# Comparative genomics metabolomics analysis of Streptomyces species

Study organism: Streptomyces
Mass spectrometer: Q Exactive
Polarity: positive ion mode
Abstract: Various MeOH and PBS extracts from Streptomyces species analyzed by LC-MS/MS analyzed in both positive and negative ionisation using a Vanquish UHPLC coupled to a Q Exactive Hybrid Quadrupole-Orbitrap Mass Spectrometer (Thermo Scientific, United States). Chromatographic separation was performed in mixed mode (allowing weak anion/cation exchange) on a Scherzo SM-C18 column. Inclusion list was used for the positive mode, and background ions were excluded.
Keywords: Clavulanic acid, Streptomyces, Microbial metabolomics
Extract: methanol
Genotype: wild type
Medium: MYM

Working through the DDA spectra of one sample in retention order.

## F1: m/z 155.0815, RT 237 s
144.9661 | 2 / 140.0706 | 2
139.0869 | 1 / 139.0757 | 3
139.0391 | 15 / 129.1024 | 14
126.9552 | 1 / 115.9644 | 1
115.0868 | 9 / 114.0427 | 2
112.0760 | 31 = C6H10NO+ (HNCO lost) / 111.0920 | 3
111.0807 | 4 / 111.0444 | 14 = C6H7O2+ (CH4N2 lost)
101.1078 | 2 / 101.0352 | 2
100.0761 | 27 = C5H10NO+ (C2HNO lost) / 98.0605 | 15 = C5H8NO+ (C2H3NO lost)
97.0652 | 10 = C6H9O+ (CH2N2O lost) / 97.0289 | 2
95.0496 | 2 / 93.0703 | 3
86.0970 | 7 / 86.0605 | 3
84.0814 | 35 = C5H10N+ (C2HNO2 lost) / 83.0497 | 30 = C5H7O+ (C2H4N2O lost)
82.0656 | 2 / 79.0549 | 1
75.0559 | 5 = C2H7N2O+ (C5H4O lost) / 73.0403 | 2
72.0815 | 100 = C4H10N+ (C3HNO2 lost) / 70.0658 | 15 = C4H8N+ (C3H3NO2 lost)
What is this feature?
The ion is C7H11N2O2+.

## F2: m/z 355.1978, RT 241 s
332.0652 | 10 / 324.1187 | 11
312.1746 | 7 / 285.1635 | 12
260.0445 | 12 / 242.0334 | 11
241.1376 | 44 / 240.1339 | 20 = C11H18N3O3+
227.0657 | 18 = C9H11N2O5+ / 219.0542 | 8
213.1234 | 48 = C10H17N2O3+ / 204.0864 | 15 = C8H14NO5+
200.0230 | 7 / 188.1110 | 11
187.1082 | 18 = C8H15N2O3+ / 170.1007 | 45
169.0971 | 61 = C8H13N2O2+ / 168.0658 | 13 = C8H10NO3+
158.0124 | 9 / 152.0564 | 6 = C4H10NO5+
144.0659 | 12 = C6H10NO3+ / 142.1058 | 37
141.1023 | 56 = C7H13N2O+ / 140.0683 | 16
138.0549 | 83 = C7H8NO2+ / 127.0322 | 10
126.0550 | 34 = C6H8NO2+ / 117.0744 | 22
116.0708 | 84 = C5H10NO2+ / 110.0718 | 5 = C5H8N3+
98.0603 | 5 = C5H8NO+ / 96.0447 | 9 = C5H6NO+
84.0451 | 17 = C4H6NO+ / 82.0656 | 16 = C5H8N+
71.0692 | 25 / 70.0658 | 100 = C4H8N+
Annotation?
C16H27N4O5+; most likely C16H26N4O5 as [M+H]+. No structure assigned. Likely class: Polypeptides.
Chance of each structure for C16H26N4O5 [M+H]+: Ala-Ala-Pro-Pro, CC(N)C(=O)NC(C)C(=O)N1CCCC1C(=O)N1CCCC1C(=O)O (0.19); CC(N)C(=O)N1CCCC1C(=O)NC(C)C(=O)N1CCCC1C(=O)O (0.09); none of these (0.72)

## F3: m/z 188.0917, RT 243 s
188.0917 | 17 = C8H14NO4+ precursor / 170.0811 | 8 = C8H12NO3+ (H2O lost)
160.0968 | 5 = C7H14NO3+ (CO lost) / 152.0705 | 1
142.0863 | 4 = C7H12NO2+ (CH2O2 lost) / 128.0707 | 100 = C6H10NO2+ (C2H4O2 lost)
124.0758 | 3 / 110.0603 | 1
100.0761 | 7 = C5H10NO+ (C3H4O3 lost) / 96.0812 | 2
90.0554 | 13 = C3H8NO2+ (C5H6O2 lost) / 82.0657 | 2
72.0450 | 6 = C3H6NO+ / 71.0498 | 27 = C4H7O+
Identity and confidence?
C8H14NO4+; most likely C8H13NO4 as [M+H]+. No structure assigned.

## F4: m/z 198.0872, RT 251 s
198.0874 | 100 = C8H12N3O3+ precursor / 181.0607 | 3
180.0769 | 52 = C8H10N3O2+ (H2O lost) / 170.0668 | 2
169.0607 | 5 = C7H9N2O3+ (CH3N lost) / 168.0768 | 15 = C7H10N3O2+ (CH2O lost)
162.0662 | 2 / 157.0969 | 3
156.0114 | 2 / 155.0562 | 5
153.0658 | 93 = C7H9N2O2+ (CH3NO lost) / 152.0818 | 61 = C7H10N3O+ (CH2O2 lost)
151.0741 | 11 = C7H9N3O+• / 151.0503 | 3
140.0579 | 2 / 139.0739 | 3
139.0500 | 2 / 138.0661 | 4
135.0553 | 34 = C7H7N2O+ (CH5NO2 lost) / 134.0712 | 2
127.0615 | 9 / 125.0711 | 42 = C6H9N2O+ (C2H3NO2 lost)
124.0870 | 3 / 123.0555 | 8 = C6H7N2O+ (C2H5NO2 lost)
114.0300 | 2 / 113.0712 | 2
111.0557 | 4 = C5H7N2O+ (C3H5NO2 lost) / 109.0762 | 3
107.0607 | 13 = C6H7N2+ (C2H5NO3 lost) / 96.0449 | 7 = C5H6NO+
95.0608 | 3 / 94.0292 | 5 = C5H4NO+
86.0605 | 2 / 84.0450 | 3
80.0501 | 13 = C5H6N+ / 72.0815 | 2
What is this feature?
The ion is C8H12N3O3+.

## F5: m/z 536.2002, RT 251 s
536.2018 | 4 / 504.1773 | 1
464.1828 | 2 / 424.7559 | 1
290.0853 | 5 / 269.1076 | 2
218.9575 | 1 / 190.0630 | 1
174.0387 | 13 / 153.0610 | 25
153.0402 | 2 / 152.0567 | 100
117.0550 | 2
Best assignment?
Unknown.

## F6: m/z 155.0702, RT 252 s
155.0709 | 20 = C8H11O3+ precursor / 138.0186 | 1
137.0715 | 10 / 137.0604 | 22 = C8H9O2+ (H2O lost)
127.0872 | 2 / 127.0761 | 1
127.0391 | 5 = C6H7O3+ (C2H4 lost) / 125.0715 | 2
119.0493 | 9 = C8H7O+ (2 H2O lost) / 113.0599 | 2
111.0558 | 2 / 109.0650 | 71 = C7H9O+ (CH2O2 lost)
99.0444 | 1 / 95.0495 | 48 = C6H7O+ (C2H4O2 lost)
93.0703 | 1 / 91.0547 | 100 = C7H7+ (CH2O2 + H2O lost)
86.0605 | 2 / 85.0652 | 4
83.0497 | 1 / 82.0656 | 1
81.0704 | 45 = C6H9+ (C2H2O3 lost) / 81.0341 | 1
79.0548 | 9 = C6H7+ (C2H4O3 lost) / 71.0498 | 1
70.0658 | 3
Identity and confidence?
C8H11O3+; most likely C8H10O3 as [M+H]+. No structure assigned.

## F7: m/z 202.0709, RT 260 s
202.0707 | 9 = C8H12NO5+ precursor / 184.0606 | 3
166.0498 | 2 / 160.0604 | 28 = C6H10NO4+ (C2H2O lost)
156.1384 | 2 / 156.0654 | 3
154.0495 | 3 / 143.0339 | 6 = C6H7O4+ (C2H5NO lost)
142.0856 | 1 / 142.0499 | 100 = C6H8NO3+ (C2H4O2 lost)
138.0550 | 6 = C7H8NO2+ (CH2O2 + H2O lost) / 132.0655 | 3
130.0500 | 6 = C5H8NO3+ (C3H4O2 lost) / 129.0746 | 1
125.0235 | 37 = C6H5O3+ (C2H7NO2 lost) / 124.0395 | 52 = C6H6NO2+ (C2H6O3 lost)
114.0552 | 58 = C5H8NO2+ (C3H4O3 lost) / 113.0236 | 41 = C5H5O3+ (C3H7NO2 lost)
112.0759 | 3 / 112.0396 | 39 = C5H6NO2+ (C3H6O3 lost)
100.0397 | 5 = C4H6NO2+ / 98.0605 | 30 = C5H8NO+
97.0288 | 14 = C5H5O2+ / 96.0448 | 84 = C5H6NO+
95.0132 | 8 = C5H3O2+ / 88.0398 | 13 = C3H6NO2+
87.0639 | 3 / 86.0606 | 5 = C4H8NO+
84.0449 | 14 = C4H6NO+ / 81.0340 | 9 = C5H5O+
80.0500 | 4 / 79.0183 | 1
73.0290 | 3 / 72.0450 | 27 = C3H6NO+
71.0497 | 2 / 70.0658 | 10 = C4H8N+
What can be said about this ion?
The ion is C8H12NO5+.

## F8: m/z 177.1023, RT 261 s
163.0851 | 26 / 163.0631 | 26
162.0776 | 7 / 161.0826 | 27
161.0711 | 18 = C9H9N2O+ (CH4 lost) / 160.0972 | 21
160.0754 | 40 = C10H10NO+ (NH3 lost) / 160.0624 | 7
160.0396 | 11 / 154.0495 | 7
151.0616 | 79 / 150.0914 | 100 = C9H12NO+ (HCN lost)
150.0549 | 9 / 138.0551 | 6
137.0459 | 15 / 136.0758 | 25 = C8H10NO+ (C2H3N lost)
136.0619 | 6 / 135.0672 | 36 = C8H9NO+•
134.0602 | 17 = C8H8NO+ (C2H5N lost) / 133.0671 | 8
133.0509 | 13 / 132.0810 | 33 = C9H10N+ (CH3NO lost)
130.0865 | 5 / 126.0549 | 8
122.0961 | 6 = C8H12N+ (C2HNO lost) / 122.0602 | 42 = C7H8NO+ (C3H5N lost)
121.0891 | 6 / 119.0493 | 72 = C8H7O+ (C2H6N2 lost)
117.0573 | 5 / 114.0918 | 6
109.0525 | 31 = C6H7NO+• / 105.0703 | 6 = C8H9+ (C2H4N2O lost)
91.0547 | 45 = C7H7+ (C3H6N2O lost) / 86.0606 | 6 = C4H8NO+ (C6H5N lost)
71.0499 | 14 = C4H7O+ / 70.0658 | 9 = C4H8N+
Identity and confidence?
C10H13N2O+; most likely C10H12N2O as [M+H]+. No structure assigned.

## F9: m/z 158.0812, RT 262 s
158.0812 | 98 = C7H12NO3+ precursor / 143.0034 | 10
140.1074 | 11 / 140.0706 | 100 = C7H10NO2+ (H2O lost)
140.0339 | 5 / 130.0652 | 26
128.1072 | 10 / 126.0551 | 7 = C6H8NO2+ (CH4O lost)
123.0441 | 5 = C7H7O2+ (H2O + NH3 lost) / 122.0602 | 7 = C7H8NO+ (2 H2O lost)
116.0711 | 22 = C5H10NO2+ (C2H2O lost) / 114.0552 | 7 = C5H8NO2+ (C2H4O lost)
113.0601 | 12 = C6H9O2+ (CH3NO lost) / 112.1126 | 19
112.0761 | 92 = C6H10NO+ (CH2O2 lost) / 112.0394 | 11 = C5H6NO2+ (C2H6O lost)
99.0638 | 43 / 99.0445 | 12 = C5H7O2+ (C2H5NO lost)
98.0605 | 66 = C5H8NO+ (C2H4O2 lost) / 97.0652 | 7 = C6H9O+ (CH3NO2 lost)
97.0288 | 6 = C5H5O2+ (C2H7NO lost) / 96.0448 | 14 = C5H6NO+ (C2H6O2 lost)
95.0498 | 13 = C6H7O+ (CH5NO2 lost) / 94.0656 | 9 = C6H8N+ (CH2O2 + H2O lost)
88.0761 | 6 = C4H10NO+ (C3H2O2 lost) / 86.0969 | 6 = C5H12N+ (C2O3 lost)
86.0606 | 98 = C4H8NO+ (C3H4O2 lost) / 84.0814 | 13 = C5H10N+ (C2H2O3 lost)
84.0451 | 11 = C4H6NO+ (C3H6O2 lost) / 81.0704 | 7 = C6H9+ (CH3NO3 lost)
73.0847 | 8 / 73.0291 | 14 = C3H5O2+ (C4H7NO lost)
72.0814 | 12 = C4H10N+ (C3H2O3 lost) / 71.0692 | 24
71.0498 | 15 = C4H7O+ (C3H5NO2 lost) / 70.0658 | 52 = C4H8N+ (C3H4O3 lost)
What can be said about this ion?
The ion is C7H12NO3+.

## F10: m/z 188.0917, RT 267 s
188.0920 | 14 = C8H14NO4+ precursor / 170.0811 | 12 = C8H12NO3+ (H2O lost)
160.0968 | 4 = C7H14NO3+ (CO lost) / 152.0707 | 1
146.0810 | 1 / 142.0863 | 8 = C7H12NO2+ (CH2O2 lost)
128.0707 | 100 = C6H10NO2+ (C2H4O2 lost) / 124.0758 | 4 = C7H10NO+ (CH2O2 + H2O lost)
113.0000 | 1 / 111.0444 | 2
110.0603 | 2 / 100.0761 | 11 = C5H10NO+ (C3H4O3 lost)
98.0605 | 1 / 96.0813 | 2
90.0555 | 13 = C3H8NO2+ (C5H6O2 lost) / 82.0657 | 3
72.0451 | 6 = C3H6NO+ / 71.0498 | 30 = C4H7O+
Identity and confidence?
C8H14NO4+; most likely C8H13NO4 as [M+H]+. No structure assigned.

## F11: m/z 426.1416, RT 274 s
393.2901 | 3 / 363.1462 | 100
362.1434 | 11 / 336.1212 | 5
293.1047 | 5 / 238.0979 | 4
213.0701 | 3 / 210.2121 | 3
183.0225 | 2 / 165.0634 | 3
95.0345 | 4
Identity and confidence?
Unassigned.

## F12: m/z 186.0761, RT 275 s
186.0784 | 23 = C8H12NO4+ precursor / 168.1016 | 2
168.0656 | 16 = C8H10NO3+ (H2O lost) / 168.0112 | 4
156.0662 | 1 / 144.0656 | 23 = C6H10NO3+ (C2H2O lost)
140.0706 | 69 = C7H10NO2+ (CH2O2 lost) / 138.0549 | 9 = C7H8NO2+ (CH4O2 lost)
127.0393 | 2 / 126.0551 | 100 = C6H8NO2+ (C2H4O2 lost)
124.0759 | 5 = C7H10NO+ (CH2O3 lost) / 124.0395 | 9 = C6H6NO2+ (C2H6O2 lost)
116.0710 | 1 / 114.0553 | 11 = C5H8NO2+ (C3H4O2 lost)
112.0760 | 28 = C6H10NO+ (C2H2O3 lost) / 110.0605 | 1
109.0289 | 2 / 108.0447 | 3
101.0713 | 1 / 101.0237 | 6 = C4H5O3+ (C4H7NO lost)
100.0397 | 5 = C4H6NO2+ (C4H6O2 lost) / 99.0447 | 1
98.0605 | 14 = C5H8NO+ (C3H4O3 lost) / 97.0291 | 2
96.0449 | 6 = C5H6NO+ (C3H6O3 lost) / 94.0656 | 1
86.0606 | 19 = C4H8NO+ / 85.0290 | 5 = C4H5O2+
84.0813 | 1 / 84.0450 | 63 = C4H6NO+
82.0656 | 2 / 81.0704 | 3
81.0342 | 2 / 80.0501 | 7 = C5H6N+
79.0547 | 1 / 70.0658 | 4 = C4H8N+
What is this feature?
The ion is C8H12NO4+.
Chance of each structure: CC(=O)NC1C2OCC(O2)C(O)C1O as [M+H-H2O]+ (0.06); N-acetylglucosamine, CC(=O)NC1C(O)OC(CO)C(O)C1O as [M+H-2H2O]+ (0.05); CC(=O)NC1=CC(O)C(CO)OC1O as [M+H-H2O]+ (0.03); none of these (0.86)

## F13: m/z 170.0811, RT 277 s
170.0811 | 48 = C8H12NO3+ precursor / 153.0546 | 3
152.0706 | 19 = C8H10NO2+ (H2O lost) / 152.0166 | 2
142.0863 | 54 = C7H12NO2+ (CO lost) / 142.0498 | 2
140.0706 | 1 / 135.0441 | 2
134.0598 | 3 / 128.0708 | 90 = C6H10NO2+ (C2H2O lost)
126.0009 | 2 / 125.0599 | 5 = C7H9O2+ (CH3NO lost)
124.0759 | 73 = C7H10NO+ (CH2O2 lost) / 114.0554 | 2
111.0443 | 5 = C6H7O2+ (C2H5NO lost) / 110.0603 | 8 = C6H8NO+ (C2H4O2 lost)
109.0651 | 3 / 109.0528 | 1
108.0449 | 2 / 107.0496 | 5 = C7H7O+ (CH5NO2 lost)
106.0655 | 5 = C7H8N+ (CH2O2 + H2O lost) / 100.0761 | 100 = C5H10NO+ (C3H2O2 lost)
97.0652 | 9 = C6H9O+ (C2H3NO2 lost) / 96.0812 | 12 = C6H10N+ (C2H2O3 lost)
96.0449 | 2 / 95.0497 | 2
94.0656 | 1 / 86.0606 | 12 = C4H8NO+ (C4H4O2 lost)
84.0450 | 5 = C4H6NO+ (C4H6O2 lost) / 83.0498 | 5 = C5H7O+ (C3H5NO2 lost)
82.0657 | 26 = C5H8N+ (C3H4O3 lost) / 81.0705 | 31 = C6H9+ (C2H3NO3 lost)
80.0501 | 2 / 79.0549 | 20 = C6H7+ (C2H5NO3 lost)
72.0451 | 2 / 71.0498 | 4
Identity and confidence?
The ion is C8H12NO3+.

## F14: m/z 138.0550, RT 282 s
138.0551 | 100 = C7H8NO2+ precursor / 128.9509 | 2
126.0550 | 2 / 121.0762 | 2
121.0650 | 6 / 121.0480 | 34
120.0808 | 2 / 120.0447 | 82 = C7H6NO+ (H2O lost)
114.9711 | 2 / 111.0556 | 1
111.0446 | 3 / 110.0967 | 1
110.0604 | 62 = C6H8NO+ (CO lost) / 109.0525 | 16 = C6H7NO+•
105.0450 | 1 / 97.0652 | 1
97.0288 | 2 / 96.8967 | 2
96.0813 | 5 / 96.0448 | 31 = C5H6NO+ (C2H2O lost)
95.0860 | 5 / 95.0496 | 31 = C6H7O+ (HNCO lost)
94.0657 | 12 = C6H8N+ (CO2 lost) / 94.0292 | 1
93.0703 | 4 / 93.0532 | 2
93.0338 | 2 / 92.0582 | 2
92.0500 | 12 = C6H6N+ (CH2O2 lost) / 91.0547 | 1
83.0498 | 32 = C5H7O+ (C2HNO lost) / 82.0657 | 47 = C5H8N+ (C2O2 lost)
81.0342 | 5 = C5H5O+ (C2H3NO lost) / 80.0502 | 8 = C5H6N+ (C2H2O2 lost)
79.0548 | 8 = C6H7+ (CHNO2 lost) / 78.0343 | 2
What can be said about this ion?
The ion is C7H8NO2+.

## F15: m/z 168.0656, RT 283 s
168.0654 | 21 = C8H10NO3+ precursor / 150.1108 | 2
150.0913 | 4 / 150.0655 | 1
150.0549 | 6 = C8H8NO2+ (H2O lost) / 140.0707 | 4 = C7H10NO2+ (CO lost)
140.0341 | 1 / 138.0550 | 4
126.1107 | 1 / 126.0551 | 100 = C6H8NO2+ (C2H2O lost)
124.0395 | 8 = C6H6NO2+ (C2H4O lost) / 122.0966 | 1
122.0603 | 3 / 114.0550 | 2
109.0287 | 3 / 108.0447 | 21 = C6H6NO+ (C2H4O2 lost)
98.0605 | 25 = C5H8NO+ (C3H2O2 lost) / 96.0448 | 6 = C5H6NO+ (C3H4O2 lost)
94.0658 | 1 / 84.0450 | 1
81.0341 | 3 / 80.0501 | 5 = C5H6N+ (C3H4O3 lost)
71.0497 | 1 / 70.0658 | 2
What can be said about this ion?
The ion is C8H10NO3+.

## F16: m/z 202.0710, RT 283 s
202.0706 | 8 = C8H12NO5+ precursor / 184.0960 | 2
184.0606 | 10 = C8H10NO4+ (H2O lost) / 166.0504 | 3
160.0605 | 27 = C6H10NO4+ (C2H2O lost) / 156.1383 | 3
156.0656 | 2 / 154.0500 | 3
143.0339 | 6 = C6H7O4+ (C2H5NO lost) / 142.0863 | 10
142.0499 | 100 = C6H8NO3+ (C2H4O2 lost) / 138.0550 | 6 = C7H8NO2+ (CH2O2 + H2O lost)
132.0658 | 2 / 130.0500 | 6 = C5H8NO3+ (C3H4O2 lost)
126.0551 | 1 / 125.0235 | 33 = C6H5O3+ (C2H7NO2 lost)
124.0757 | 3 / 124.0395 | 49 = C6H6NO2+ (C2H6O3 lost)
114.0553 | 61 = C5H8NO2+ (C3H4O3 lost) / 113.0236 | 37 = C5H5O3+ (C3H7NO2 lost)
112.0396 | 37 = C5H6NO2+ (C3H6O3 lost) / 100.0399 | 4 = C4H6NO2+
98.0605 | 25 = C5H8NO+ / 97.0289 | 13 = C5H5O2+
96.0449 | 79 = C5H6NO+ / 95.0133 | 6 = C5H3O2+
94.0291 | 2 / 88.0399 | 9 = C3H6NO2+
86.0606 | 3 / 84.0450 | 17 = C4H6NO+
81.0341 | 9 = C5H5O+ / 80.0500 | 3
73.0290 | 3 / 72.0451 | 24 = C3H6NO+
71.0497 | 2 / 70.0658 | 4
Annotation?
The ion is C8H12NO5+.

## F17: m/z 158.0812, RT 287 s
158.0811 | 100 = C7H12NO3+ precursor / 140.1068 | 20
140.0706 | 62 = C7H10NO2+ (H2O lost) / 130.0861 | 6 = C6H12NO2+ (CO lost)
130.0653 | 37 / 128.1070 | 13
126.0551 | 11 = C6H8NO2+ (CH4O lost) / 125.0028 | 7
122.0600 | 5 = C7H8NO+ (2 H2O lost) / 116.0710 | 23 = C5H10NO2+ (C2H2O lost)
113.0599 | 7 = C6H9O2+ (CH3NO lost) / 112.1125 | 13
112.0760 | 56 = C6H10NO+ (CH2O2 lost) / 112.0394 | 5 = C5H6NO2+ (C2H6O lost)
110.0601 | 5 = C6H8NO+ (CH4O2 lost) / 108.0447 | 5 = C6H6NO+ (CH6O2 lost)
102.0554 | 35 = C4H8NO2+ (C3H4O lost) / 99.0444 | 8 = C5H7O2+ (C2H5NO lost)
98.0968 | 7 / 98.0605 | 39 = C5H8NO+ (C2H4O2 lost)
97.0651 | 6 = C6H9O+ (CH3NO2 lost) / 97.0079 | 5
96.0447 | 16 = C5H6NO+ (C2H6O2 lost) / 95.0496 | 5 = C6H7O+ (CH5NO2 lost)
94.0654 | 5 = C6H8N+ (CH2O2 + H2O lost) / 87.0446 | 11 = C4H7O2+ (C3H5NO lost)
86.0606 | 84 = C4H8NO+ (C3H4O2 lost) / 85.0288 | 10 = C4H5O2+ (C3H7NO lost)
84.0813 | 7 = C5H10N+ (C2H2O3 lost) / 84.0449 | 21 = C4H6NO+ (C3H6O2 lost)
81.0703 | 15 = C6H9+ (CH3NO3 lost) / 74.0607 | 11 = C3H8NO+ (C4H4O2 lost)
73.0291 | 17 = C3H5O2+ (C4H7NO lost) / 72.0450 | 14 = C3H6NO+ (C4H6O2 lost)
71.0496 | 9 = C4H7O+ (C3H5NO2 lost) / 70.0658 | 23 = C4H8N+ (C3H4O3 lost)
Annotation?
The ion is C7H12NO3+.

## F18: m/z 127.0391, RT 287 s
127.0391 | 54 = C6H7O3+ precursor / 112.0157 | 4
109.0647 | 1 / 109.0287 | 100 = C6H5O2+ (H2O lost)
99.0808 | 5 / 99.0445 | 1
85.0652 | 1 / 85.0481 | 5
84.0449 | 3 / 81.0704 | 4
81.0340 | 100 = C5H5O+ (CH2O2 lost) / 79.0548 | 1
71.0498 | 2
What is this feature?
The ion is C6H7O3+.
